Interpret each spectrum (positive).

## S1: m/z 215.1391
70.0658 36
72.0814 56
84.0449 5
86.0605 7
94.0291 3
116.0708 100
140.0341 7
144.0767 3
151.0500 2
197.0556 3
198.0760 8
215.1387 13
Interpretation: [M+H]+ of Valylproline (C10H18N2O3); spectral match. CC(C)C(N)C(=O)N1CCCC1C(=O)O. Belongs to Carboxylic acids and derivatives. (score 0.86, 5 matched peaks). tR 2.3 min.
Assigned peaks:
- 70.0658: C4H8N+ pyrrolinium (proline/pyrrolidine immonium)
- 72.0814: C4H10N+ valine immonium
- 116.0708: C5H10NO2+ (*N1CCCC1C(=O)O)
- 215.1387: C10H19N2O3+ (precursor)

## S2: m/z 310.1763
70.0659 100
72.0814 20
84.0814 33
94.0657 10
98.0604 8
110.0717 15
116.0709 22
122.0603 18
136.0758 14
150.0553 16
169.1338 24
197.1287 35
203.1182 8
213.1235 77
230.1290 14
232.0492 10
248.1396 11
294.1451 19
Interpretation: C15H24N3O4+; most likely C15H23N3O4 as [M+H]+. No structure assigned. Estimated probability 0.98. tR 2.4 min.
Possible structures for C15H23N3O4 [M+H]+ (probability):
- Pro-Pro-Pro, O=C(O)C1CCCN1C(=O)C1CCCN1C(=O)C1CCCN1: 0.30
- something else: 0.70
Assigned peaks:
- 70.0659: C4H8N+
- 72.0814: C4H10N+
- 84.0814: C5H10N+
- 94.0657: C6H8N+
- 98.0604: C5H8NO+
- 110.0717: C5H8N3+
- 116.0709: C5H10NO2+
- 122.0603: C7H8NO+
- 136.0758: C8H10NO+
- 150.0553: C8H8NO2+
- 169.1338: C9H17N2O+
- 197.1287: C10H17N2O2+
- 203.1182: C12H15N2O+
- 213.1235: C10H17N2O3+ (C5H7NO lost)
- 230.1290: C13H16N3O+ (C2H8O3 lost)
- 248.1396: C13H18N3O2+ (C2H6O2 lost)
- 294.1451: C14H20N3O4+ (CH4 lost)

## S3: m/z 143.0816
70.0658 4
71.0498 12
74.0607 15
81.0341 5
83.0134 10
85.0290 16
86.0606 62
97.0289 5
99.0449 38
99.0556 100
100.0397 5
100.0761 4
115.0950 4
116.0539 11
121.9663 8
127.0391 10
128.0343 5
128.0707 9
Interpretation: The ion is C6H11N2O2+. Estimated probability 1.00. tR 2.4 min.
Assigned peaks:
- 71.0498: C4H7O+ (C2H4N2O lost)
- 74.0607: C3H8NO+ (C3H3NO lost)
- 81.0341: C5H5O+ (CH6N2O lost)
- 83.0134: C4H3O2+ (C2H8N2 lost)
- 85.0290: C4H5O2+ (C2H6N2 lost)
- 86.0606: C4H8NO+ (C2H3NO lost)
- 97.0289: C5H5O2+ (CH6N2 lost)
- 99.0449: C5H7O2+ (CH4N2 lost)
- 99.0556: C4H7N2O+ (C2H4O lost)
- 100.0397: C4H6NO2+ (C2H5N lost)

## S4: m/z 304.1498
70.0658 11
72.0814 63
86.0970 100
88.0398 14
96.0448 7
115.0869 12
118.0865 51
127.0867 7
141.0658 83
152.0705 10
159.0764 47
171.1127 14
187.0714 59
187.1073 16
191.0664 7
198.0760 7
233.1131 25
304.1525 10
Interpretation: C12H22N3O6+; most likely C12H21N3O6 as [M+H]+. No structure assigned. Estimated probability 0.96. tR 2.4 min.
Assigned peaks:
- 70.0658: C4H8N+
- 72.0814: C4H10N+
- 86.0970: C5H12N+
- 88.0398: C3H6NO2+
- 96.0448: C5H6NO+
- 115.0869: C5H11N2O+
- 118.0865: C5H12NO2+
- 127.0867: C6H11N2O+
- 141.0658: C6H9N2O2+
- 152.0705: C8H10NO2+
- 159.0764: C6H11N2O3+
- 171.1127: C8H15N2O2+
- 187.0714: C7H11N2O4+
- 187.1073: C8H15N2O3+
- 191.0664: C6H11N2O5+
- 198.0760: C9H12NO4+
- 233.1131: C9H17N2O5+ (C3H5NO lost)
- 304.1525: C12H22N3O6+ (precursor)

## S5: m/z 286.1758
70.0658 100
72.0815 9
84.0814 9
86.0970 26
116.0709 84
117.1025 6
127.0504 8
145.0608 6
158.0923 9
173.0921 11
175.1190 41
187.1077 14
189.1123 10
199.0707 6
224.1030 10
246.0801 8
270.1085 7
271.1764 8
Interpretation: C13H24N3O4+; most likely C13H23N3O4 as [M+H]+. No structure assigned. Estimated probability 0.95. tR 2.5 min.
Assigned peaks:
- 70.0658: C4H8N+
- 72.0815: C4H10N+
- 84.0814: C5H10N+
- 86.0970: C5H12N+
- 116.0709: C5H10NO2+
- 117.1025: C5H13N2O+
- 127.0504: C5H7N2O2+
- 145.0608: C5H9N2O3+
- 158.0923: C6H12N3O2+
- 173.0921: C7H13N2O3+
- 187.1077: C8H15N2O3+ (C5H9NO lost)
- 189.1123: C9H17O4+ (C4H7N3 lost)
- 199.0707: C8H11N2O4+ (C5H13N lost)
- 224.1030: C10H14N3O3+ (C3H10O lost)

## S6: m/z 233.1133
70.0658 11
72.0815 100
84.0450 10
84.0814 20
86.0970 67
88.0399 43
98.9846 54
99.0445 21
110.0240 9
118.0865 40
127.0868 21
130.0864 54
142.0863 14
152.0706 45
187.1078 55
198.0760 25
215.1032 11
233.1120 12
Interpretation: C9H17N2O5+; most likely C9H16N2O5 as [M+H]+. No structure assigned. Class: Carboxylic acids and derivatives. Estimated probability 0.94. tR 2.5 min.
Possible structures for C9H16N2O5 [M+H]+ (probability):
- Aspartyl-Valine, CC(C)C(NC(=O)C(N)CC(=O)O)C(=O)O: 0.18
- something else: 0.82
Assigned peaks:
- 70.0658: C4H8N+
- 72.0815: C4H10N+
- 84.0450: C4H6NO+
- 84.0814: C5H10N+
- 86.0970: C5H12N+
- 88.0399: C3H6NO2+
- 99.0445: C5H7O2+
- 110.0240: C5H4NO2+
- 118.0865: C5H12NO2+
- 127.0868: C6H11N2O+
- 130.0864: C6H12NO2+
- 142.0863: C7H12NO2+ (C2H5NO3 lost)
- 152.0706: C8H10NO2+ (CH7NO3 lost)
- 187.1078: C8H15N2O3+ (CH2O2 lost)
- 198.0760: C9H12NO4+ (H2O + NH3 lost)
- 215.1032: C9H15N2O4+ (H2O lost)
- 233.1120: C9H17N2O5+ (precursor)

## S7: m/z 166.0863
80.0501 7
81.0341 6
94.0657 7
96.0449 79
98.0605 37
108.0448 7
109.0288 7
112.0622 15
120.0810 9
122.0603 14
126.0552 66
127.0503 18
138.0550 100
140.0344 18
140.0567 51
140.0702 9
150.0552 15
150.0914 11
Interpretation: The ion is C9H12NO2+. Estimated probability 0.99. tR 2.6 min.
Assigned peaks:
- 80.0501: C5H6N+ (C4H6O2 lost)
- 81.0341: C5H5O+ (C4H7NO lost)
- 94.0657: C6H8N+ (C3H4O2 lost)
- 96.0449: C5H6NO+ (C4H6O lost)
- 98.0605: C5H8NO+ (C4H4O lost)
- 108.0448: C6H6NO+ (C3H6O lost)
- 109.0288: C6H5O2+ (C3H7N lost)
- 120.0810: C8H10N+ (CH2O2 lost)
- 122.0603: C7H8NO+ (C2H4O lost)
- 126.0552: C6H8NO2+ (C3H4 lost)
- 138.0550: C7H8NO2+ (C2H4 lost)
- 140.0702: C7H10NO2+ (C2H2 lost)
- 150.0552: C8H8NO2+ (CH4 lost)

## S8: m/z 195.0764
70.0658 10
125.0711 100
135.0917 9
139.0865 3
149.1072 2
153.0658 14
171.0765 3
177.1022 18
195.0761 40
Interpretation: The ion is C9H11N2O3+. Estimated probability 0.98. tR 2.6 min.
Assigned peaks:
- 70.0658: C4H8N+
- 125.0711: C6H9N2O+ (C3H2O2 lost)
- 153.0658: C7H9N2O2+ (C2H2O lost)
- 195.0761: C9H11N2O3+ (precursor)

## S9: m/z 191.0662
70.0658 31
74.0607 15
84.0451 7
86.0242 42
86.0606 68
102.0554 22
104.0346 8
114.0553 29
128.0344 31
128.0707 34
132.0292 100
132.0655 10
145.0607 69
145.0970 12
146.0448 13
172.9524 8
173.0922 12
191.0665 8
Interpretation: C6H11N2O5+; most likely C6H10N2O5 as [M+H]+. No structure assigned. Class: Carboxylic acids and derivatives. Estimated probability 0.97. tR 2.6 min.
Possible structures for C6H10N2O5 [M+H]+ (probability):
- 4-amino-2-(carboxymethylamino)-4-oxobutanoic acid, NC(=O)CC(NCC(=O)O)C(=O)O (in silico): 0.19
- something else: 0.81
Assigned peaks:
- 70.0658: C4H8N+
- 74.0607: C3H8NO+
- 84.0451: C4H6NO+
- 86.0242: C3H4NO2+
- 86.0606: C4H8NO+
- 102.0554: C4H8NO2+ (C2H3NO3 lost)
- 104.0346: C3H6NO3+ (C3H5NO2 lost)
- 114.0553: C5H8NO2+ (CH3NO3 lost)
- 128.0344: C5H6NO3+ (CH5NO2 lost)
- 132.0292: C4H6NO4+ (C2H5NO lost)
- 132.0655: C5H10NO3+ (CHNO2 lost)
- 145.0607: C5H9N2O3+ (CH2O2 lost)
- 146.0448: C5H8NO4+ (CH3NO lost)
- 191.0665: C6H11N2O5+ (precursor)

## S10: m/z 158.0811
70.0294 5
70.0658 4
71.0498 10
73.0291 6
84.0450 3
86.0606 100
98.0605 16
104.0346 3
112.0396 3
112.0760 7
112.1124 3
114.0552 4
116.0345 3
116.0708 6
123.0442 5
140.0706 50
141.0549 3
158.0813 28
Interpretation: The ion is C7H12NO3+. Estimated probability 1.00. tR 2.6 min.
Assigned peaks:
- 70.0294: C3H4NO+ (C4H8O2 lost)
- 71.0498: C4H7O+ (C3H5NO2 lost)
- 73.0291: C3H5O2+ (C4H7NO lost)
- 86.0606: C4H8NO+ (C3H4O2 lost)
- 98.0605: C5H8NO+ (C2H4O2 lost)
- 112.0760: C6H10NO+ (CH2O2 lost)
- 116.0708: C5H10NO2+ (C2H2O lost)
- 123.0442: C7H7O2+ (H2O + NH3 lost)
- 140.0706: C7H10NO2+ (H2O lost)
- 158.0813: C7H12NO3+ (precursor)

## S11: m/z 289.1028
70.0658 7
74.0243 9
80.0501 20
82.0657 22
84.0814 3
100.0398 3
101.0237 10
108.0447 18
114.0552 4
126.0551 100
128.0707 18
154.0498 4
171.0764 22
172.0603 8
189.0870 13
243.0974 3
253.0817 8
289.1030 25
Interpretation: C11H17N2O7+; most likely C11H16N2O7 as [M+H]+. No structure assigned. Class: Carboxylic acids and derivatives. Estimated probability 0.93. tR 2.6 min.
Assigned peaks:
- 70.0658: C4H8N+
- 74.0243: C2H4NO2+
- 80.0501: C5H6N+
- 82.0657: C5H8N+
- 101.0237: C4H5O3+
- 108.0447: C6H6NO+
- 114.0552: C5H8NO2+
- 126.0551: C6H8NO2+
- 128.0707: C6H10NO2+
- 171.0764: C7H11N2O3+
- 172.0603: C7H10NO4+
- 189.0870: C7H13N2O4+
- 253.0817: C11H13N2O5+ (2 H2O lost)
- 289.1030: C11H17N2O7+ (precursor)

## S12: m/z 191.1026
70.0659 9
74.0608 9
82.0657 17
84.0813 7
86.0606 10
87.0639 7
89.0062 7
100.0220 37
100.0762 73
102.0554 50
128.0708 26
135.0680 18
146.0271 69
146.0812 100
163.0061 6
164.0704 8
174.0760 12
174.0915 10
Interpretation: The ion is C7H15N2O4+. Class: Carboxylic acids and derivatives. Estimated probability 1.00. tR 2.7 min.
Assigned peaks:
- 70.0659: C4H8N+
- 74.0608: C3H8NO+
- 82.0657: C5H8N+
- 84.0813: C5H10N+
- 86.0606: C4H8NO+
- 100.0762: C5H10NO+ (C2H5NO3 lost)
- 102.0554: C4H8NO2+ (C3H7NO2 lost)
- 128.0708: C6H10NO2+ (CH5NO2 lost)
- 146.0812: C6H12NO3+ (CH3NO lost)
- 174.0760: C7H12NO4+ (NH3 lost)

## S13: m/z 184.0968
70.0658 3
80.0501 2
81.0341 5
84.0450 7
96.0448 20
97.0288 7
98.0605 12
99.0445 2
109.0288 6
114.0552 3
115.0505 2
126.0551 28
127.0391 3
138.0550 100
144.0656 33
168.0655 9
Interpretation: The ion is C9H14NO3+. Estimated probability 0.99. tR 2.7 min.
Assigned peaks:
- 81.0341: C5H5O+
- 84.0450: C4H6NO+
- 96.0448: C5H6NO+ (C4H8O2 lost)
- 97.0288: C5H5O2+ (C4H9NO lost)
- 98.0605: C5H8NO+ (C4H6O2 lost)
- 109.0288: C6H5O2+ (C3H9NO lost)
- 126.0551: C6H8NO2+ (C3H6O lost)
- 138.0550: C7H8NO2+ (C2H6O lost)
- 144.0656: C6H10NO3+ (C3H4 lost)
- 168.0655: C8H10NO3+ (CH4 lost)

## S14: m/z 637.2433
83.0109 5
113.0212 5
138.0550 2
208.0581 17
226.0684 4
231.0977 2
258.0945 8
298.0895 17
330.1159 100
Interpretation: The ion is C24H42N2NaO16+. Class: Organooxygen compounds. Estimated probability 0.96. tR 2.7 min.
Assigned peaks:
- 83.0109: C2H4NaO2+
- 113.0212: C3H6NaO3+
- 208.0581: C8H11NNaO4+
- 258.0945: C9H17NNaO6+
- 298.0895: C11H17NNaO7+
- 330.1159: C12H21NNaO8+

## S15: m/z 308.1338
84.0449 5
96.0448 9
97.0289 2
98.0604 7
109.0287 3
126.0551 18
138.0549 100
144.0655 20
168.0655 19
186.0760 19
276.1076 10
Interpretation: C12H22NO8+; most likely C12H21NO8 as [M+H]+. No structure assigned. Class: Organooxygen compounds. Estimated probability 0.99. tR 2.7 min.
Possible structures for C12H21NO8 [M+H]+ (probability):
- COC1OC(CO)C(O)C(OC(C)C(=O)O)C1NC(C)=O: 0.47
- something else: 0.53
Assigned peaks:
- 84.0449: C4H6NO+
- 96.0448: C5H6NO+
- 98.0604: C5H8NO+
- 126.0551: C6H8NO2+
- 138.0549: C7H8NO2+
- 144.0655: C6H10NO3+
- 168.0655: C8H10NO3+
- 186.0760: C8H12NO4+
- 276.1076: C11H18NO7+ (CH4O lost)

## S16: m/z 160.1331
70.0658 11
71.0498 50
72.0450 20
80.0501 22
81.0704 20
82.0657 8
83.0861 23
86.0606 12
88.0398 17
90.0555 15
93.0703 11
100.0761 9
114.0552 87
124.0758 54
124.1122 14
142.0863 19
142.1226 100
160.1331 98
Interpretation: The ion is C8H18NO2+. Estimated probability 1.00. tR 2.7 min.
Assigned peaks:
- 70.0658: C4H8N+ (C4H10O2 lost)
- 71.0498: C4H7O+ (C4H11NO lost)
- 72.0450: C3H6NO+ (C5H12O lost)
- 80.0501: C5H6N+ (C3H12O2 lost)
- 81.0704: C6H9+ (C2H9NO2 lost)
- 82.0657: C5H8N+ (C3H10O2 lost)
- 83.0861: C6H11+ (C2H7NO2 lost)
- 86.0606: C4H8NO+ (C4H10O lost)
- 88.0398: C3H6NO2+ (C5H12 lost)
- 90.0555: C3H8NO2+ (C5H10 lost)
- 93.0703: C7H9+ (CH9NO2 lost)
- 100.0761: C5H10NO+ (C3H8O lost)
- 124.1122: C8H14N+ (2 H2O lost)
- 142.1226: C8H16NO+ (H2O lost)
- 160.1331: C8H18NO2+ (precursor)

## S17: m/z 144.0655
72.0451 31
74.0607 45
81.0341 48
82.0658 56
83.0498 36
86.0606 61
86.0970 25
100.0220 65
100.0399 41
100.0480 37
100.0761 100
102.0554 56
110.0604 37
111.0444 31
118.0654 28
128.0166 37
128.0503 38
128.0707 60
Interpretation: The ion is C6H10NO3+. Estimated probability 0.96. tR 2.8 min.
Assigned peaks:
- 72.0451: C3H6NO+ (C3H4O2 lost)
- 74.0607: C3H8NO+ (C3H2O2 lost)
- 81.0341: C5H5O+ (CH5NO2 lost)
- 82.0658: C5H8N+ (CH2O3 lost)
- 83.0498: C5H7O+ (CH3NO2 lost)
- 86.0606: C4H8NO+ (C2H2O2 lost)
- 100.0399: C4H6NO2+ (C2H4O lost)
- 100.0761: C5H10NO+ (CO2 lost)
- 102.0554: C4H8NO2+ (C2H2O lost)

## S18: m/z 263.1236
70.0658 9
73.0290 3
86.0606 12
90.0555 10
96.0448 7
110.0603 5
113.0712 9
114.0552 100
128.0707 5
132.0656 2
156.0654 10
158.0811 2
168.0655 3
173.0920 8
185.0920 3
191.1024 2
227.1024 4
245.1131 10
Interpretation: The ion is C10H19N2O6+. Class: Carboxylic acids and derivatives. Estimated probability 1.00. tR 2.8 min.
Assigned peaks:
- 70.0658: C4H8N+
- 86.0606: C4H8NO+
- 90.0555: C3H8NO2+
- 96.0448: C5H6NO+
- 110.0603: C6H8NO+
- 113.0712: C5H9N2O+
- 114.0552: C5H8NO2+
- 128.0707: C6H10NO2+
- 156.0654: C7H10NO3+
- 173.0920: C7H13N2O3+ (C3H6O3 lost)
- 227.1024: C10H15N2O4+ (2 H2O lost)
- 245.1131: C10H17N2O5+ (H2O lost)

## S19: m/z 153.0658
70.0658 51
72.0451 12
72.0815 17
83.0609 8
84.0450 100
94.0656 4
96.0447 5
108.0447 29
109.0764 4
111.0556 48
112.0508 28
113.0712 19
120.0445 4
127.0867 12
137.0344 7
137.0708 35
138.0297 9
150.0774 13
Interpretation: The ion is C7H9N2O2+. Estimated probability 0.99. tR 2.8 min.
Assigned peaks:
- 70.0658: C4H8N+ (C3HNO2 lost)
- 72.0451: C3H6NO+ (C4H3NO lost)
- 83.0609: C4H7N2+ (C3H2O2 lost)
- 84.0450: C4H6NO+ (C3H3NO lost)
- 94.0656: C6H8N+ (CHNO2 lost)
- 96.0447: C5H6NO+ (C2H3NO lost)
- 108.0447: C6H6NO+ (CH3NO lost)
- 111.0556: C5H7N2O+ (C2H2O lost)
- 137.0344: C6H5N2O2+ (CH4 lost)

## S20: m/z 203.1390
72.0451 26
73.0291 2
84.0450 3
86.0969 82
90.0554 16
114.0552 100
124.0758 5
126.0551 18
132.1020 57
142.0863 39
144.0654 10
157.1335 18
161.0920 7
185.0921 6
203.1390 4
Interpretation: C9H19N2O3+; most likely C9H18N2O3 as [M+H]+. No structure assigned. Estimated probability 0.87. tR 2.8 min.
Assigned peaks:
- 72.0451: C3H6NO+
- 86.0969: C5H12N+
- 90.0554: C3H8NO2+
- 114.0552: C5H8NO2+ (C4H11NO lost)
- 124.0758: C7H10NO+ (C2H9NO2 lost)
- 126.0551: C6H8NO2+ (C3H11NO lost)
- 132.1020: C6H14NO2+ (C3H5NO lost)
- 142.0863: C7H12NO2+ (C2H7NO lost)
- 144.0654: C6H10NO3+ (C3H9N lost)
- 157.1335: C8H17N2O+ (CH2O2 lost)
- 161.0920: C6H13N2O3+ (C3H6 lost)
- 203.1390: C9H19N2O3+ (precursor)

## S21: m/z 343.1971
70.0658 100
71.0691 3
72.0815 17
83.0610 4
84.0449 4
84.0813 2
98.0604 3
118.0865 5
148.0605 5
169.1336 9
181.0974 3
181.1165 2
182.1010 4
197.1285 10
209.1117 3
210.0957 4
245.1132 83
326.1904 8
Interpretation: C15H27N4O5+; most likely C15H26N4O5 as [M+H]+. No structure assigned. Estimated probability 0.90. tR 2.9 min.
Possible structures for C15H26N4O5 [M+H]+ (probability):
- Gln-Pro-Val, CC(C)C(NC(=O)C1CCCN1C(=O)C(N)CCC(N)=O)C(=O)O: 0.20
- something else: 0.80
Assigned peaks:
- 70.0658: C4H8N+
- 72.0815: C4H10N+
- 83.0610: C4H7N2+
- 84.0449: C4H6NO+
- 118.0865: C5H12NO2+
- 148.0605: C5H10NO4+
- 169.1336: C9H17N2O+
- 197.1285: C10H17N2O2+
- 245.1132: C10H17N2O5+ (C5H10N2 lost)

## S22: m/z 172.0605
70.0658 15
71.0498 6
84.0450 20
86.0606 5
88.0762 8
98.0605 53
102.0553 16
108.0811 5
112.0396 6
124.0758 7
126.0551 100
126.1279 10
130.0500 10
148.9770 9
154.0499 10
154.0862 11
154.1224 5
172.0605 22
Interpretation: The ion is C7H10NO4+. Estimated probability 1.00. tR 2.9 min.
Possible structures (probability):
- N-acetyl-dl-glutamic acid, CC(=O)NC(CCC(=O)O)C(=O)O as [M+H-H2O]+: 0.07
- CC(=O)C(=O)NC(C(=O)O)C(C)O as [M+H-H2O]+ (in silico): 0.06
- 2-(ethynylamino)pentanedioic acid, C#CNC(CCC(=O)O)C(=O)O as [M+H]+: 0.06
- 1-oxaldehydoylpyrrolidine-2-carboxylic acid, O=CC(=O)N1CCCC1C(=O)O as [M+H]+: 0.04
- something else: 0.77
Assigned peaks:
- 70.0658: C4H8N+
- 71.0498: C4H7O+
- 84.0450: C4H6NO+ (C3H4O3 lost)
- 86.0606: C4H8NO+ (C3H2O3 lost)
- 88.0762: C4H10NO+ (C3O3 lost)
- 98.0605: C5H8NO+ (C2H2O3 lost)
- 102.0553: C4H8NO2+ (C3H2O2 lost)
- 112.0396: C5H6NO2+ (C2H4O2 lost)
- 126.0551: C6H8NO2+ (CH2O2 lost)
- 130.0500: C5H8NO3+ (C2H2O lost)
- 154.0499: C7H8NO3+ (H2O lost)
- 172.0605: C7H10NO4+ (precursor)

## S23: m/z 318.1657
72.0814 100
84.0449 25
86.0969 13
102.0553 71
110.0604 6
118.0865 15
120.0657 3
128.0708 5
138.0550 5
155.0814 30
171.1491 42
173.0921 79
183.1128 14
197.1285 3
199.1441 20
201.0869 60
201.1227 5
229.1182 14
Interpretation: C13H24N3O6+; most likely C13H23N3O6 as [M+H]+. No structure assigned. Estimated probability 0.96. tR 2.9 min.
Possible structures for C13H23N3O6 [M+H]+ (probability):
- Ala-Glu-Val, CC(N)C(=O)NC(CCC(=O)O)C(=O)NC(C(=O)O)C(C)C: 0.32
- something else: 0.68
Assigned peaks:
- 72.0814: C4H10N+
- 84.0449: C4H6NO+
- 86.0969: C5H12N+
- 102.0553: C4H8NO2+
- 110.0604: C6H8NO+
- 118.0865: C5H12NO2+
- 128.0708: C6H10NO2+
- 138.0550: C7H8NO2+
- 155.0814: C7H11N2O2+
- 171.1491: C9H19N2O+
- 173.0921: C7H13N2O3+
- 183.1128: C9H15N2O2+
- 199.1441: C10H19N2O2+
- 201.0869: C8H13N2O4+
- 201.1227: C9H17N2O3+
- 229.1182: C10H17N2O4+ (C3H7NO2 lost)

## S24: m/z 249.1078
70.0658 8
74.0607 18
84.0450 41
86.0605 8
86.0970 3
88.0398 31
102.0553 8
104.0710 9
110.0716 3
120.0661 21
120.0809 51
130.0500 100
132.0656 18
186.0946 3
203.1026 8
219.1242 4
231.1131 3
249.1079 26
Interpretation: C9H17N2O6+; most likely C9H16N2O6 as [M+H]+. No structure assigned. Class: Carboxylic acids and derivatives. Estimated probability 0.99. tR 2.9 min.
Assigned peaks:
- 70.0658: C4H8N+
- 74.0607: C3H8NO+
- 84.0450: C4H6NO+
- 86.0605: C4H8NO+
- 88.0398: C3H6NO2+
- 102.0553: C4H8NO2+
- 104.0710: C4H10NO2+
- 120.0661: C4H10NO3+
- 120.0809: C8H10N+
- 130.0500: C5H8NO3+
- 132.0656: C5H10NO3+
- 203.1026: C8H15N2O4+ (CH2O2 lost)
- 249.1079: C9H17N2O6+ (precursor)

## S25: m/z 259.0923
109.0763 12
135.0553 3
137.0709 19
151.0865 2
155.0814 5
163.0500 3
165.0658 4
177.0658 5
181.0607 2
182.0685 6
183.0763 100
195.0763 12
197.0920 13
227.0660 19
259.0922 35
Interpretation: C10H15N2O6+; most likely C10H14N2O6 as [M+H]+. No structure assigned. Class: Carboxylic acids and derivatives. Estimated probability 0.93. tR 2.9 min.
Assigned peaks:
- 109.0763: C6H9N2+
- 137.0709: C7H9N2O+
- 155.0814: C7H11N2O2+
- 165.0658: C8H9N2O2+ (C2H6O4 lost)
- 177.0658: C9H9N2O2+ (CH6O4 lost)
- 183.0763: C8H11N2O3+ (C2H4O3 lost)
- 195.0763: C9H11N2O3+ (CH2O2 + H2O lost)
- 197.0920: C9H13N2O3+ (CH2O3 lost)
- 227.0660: C9H11N2O5+ (CH4O lost)
- 259.0922: C10H15N2O6+ (precursor)

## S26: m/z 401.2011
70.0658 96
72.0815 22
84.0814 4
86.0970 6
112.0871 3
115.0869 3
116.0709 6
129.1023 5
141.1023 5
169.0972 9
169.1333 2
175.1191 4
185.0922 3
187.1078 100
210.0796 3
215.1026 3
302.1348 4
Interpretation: C17H29N4O7+; most likely C17H28N4O7 as [M+H]+. No structure assigned. Class: Polypeptides. Estimated probability 0.94. tR 3.0 min.
Possible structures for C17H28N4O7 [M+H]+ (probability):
- CC(NC(=O)C1CCCN1C(=O)C(CC(=O)O)NC(=O)C(N)C(C)C)C(=O)O (in silico): 0.16
- something else: 0.84
Assigned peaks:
- 70.0658: C4H8N+
- 72.0815: C4H10N+
- 84.0814: C5H10N+
- 86.0970: C5H12N+
- 116.0709: C5H10NO2+
- 129.1023: C6H13N2O+
- 141.1023: C7H13N2O+
- 169.0972: C8H13N2O2+
- 175.1191: C6H15N4O2+
- 187.1078: C8H15N2O3+

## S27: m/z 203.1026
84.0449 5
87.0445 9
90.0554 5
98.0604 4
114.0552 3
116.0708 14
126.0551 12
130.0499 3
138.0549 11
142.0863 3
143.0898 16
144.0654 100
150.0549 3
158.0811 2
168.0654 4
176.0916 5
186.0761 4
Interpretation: The ion is C8H15N2O4+. Estimated probability 1.00. tR 3.0 min.
Assigned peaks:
- 84.0449: C4H6NO+
- 87.0445: C4H7O2+
- 90.0554: C3H8NO2+
- 98.0604: C5H8NO+
- 116.0708: C5H10NO2+ (C3H5NO2 lost)
- 126.0551: C6H8NO2+ (C2H7NO2 lost)
- 138.0549: C7H8NO2+ (CH7NO2 lost)
- 144.0654: C6H10NO3+ (C2H5NO lost)
- 168.0654: C8H10NO3+ (H2O + NH3 lost)
- 176.0916: C7H14NO4+ (HCN lost)
- 186.0761: C8H12NO4+ (NH3 lost)

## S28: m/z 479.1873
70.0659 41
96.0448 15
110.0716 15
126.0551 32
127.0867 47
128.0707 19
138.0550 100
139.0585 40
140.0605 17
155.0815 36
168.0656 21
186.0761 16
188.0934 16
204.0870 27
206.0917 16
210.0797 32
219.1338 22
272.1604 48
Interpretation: The ion is C19H31N2O12+. Estimated probability 0.93. tR 3.0 min.
Assigned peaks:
- 70.0659: C4H8N+
- 96.0448: C5H6NO+
- 126.0551: C6H8NO2+
- 127.0867: C6H11N2O+
- 128.0707: C6H10NO2+
- 138.0550: C7H8NO2+
- 155.0815: C7H11N2O2+
- 168.0656: C8H10NO3+
- 186.0761: C8H12NO4+
- 204.0870: C8H14NO5+
- 210.0797: C13H10N2O+•
- 219.1338: C9H19N2O4+

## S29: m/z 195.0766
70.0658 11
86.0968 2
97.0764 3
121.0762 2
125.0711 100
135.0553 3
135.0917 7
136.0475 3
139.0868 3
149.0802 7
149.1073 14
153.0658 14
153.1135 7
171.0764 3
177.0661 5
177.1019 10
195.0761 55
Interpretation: The ion is C9H11N2O3+. Estimated probability 0.98. tR 3.0 min.
Possible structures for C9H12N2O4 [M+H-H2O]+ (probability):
- O=C(O)CC1NC(=O)C2CCCN2C1=O: 0.36
- something else: 0.64
Assigned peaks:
- 70.0658: C4H8N+
- 125.0711: C6H9N2O+ (C3H2O2 lost)
- 153.0658: C7H9N2O2+ (C2H2O lost)
- 177.0661: C9H9N2O2+ (H2O lost)
- 195.0761: C9H11N2O3+ (precursor)

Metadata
Organism: Streptomyces clavuligerus
Mass spectrometer: Q Exactive
Genotype: nocE overexpression
Extract: methanol
Data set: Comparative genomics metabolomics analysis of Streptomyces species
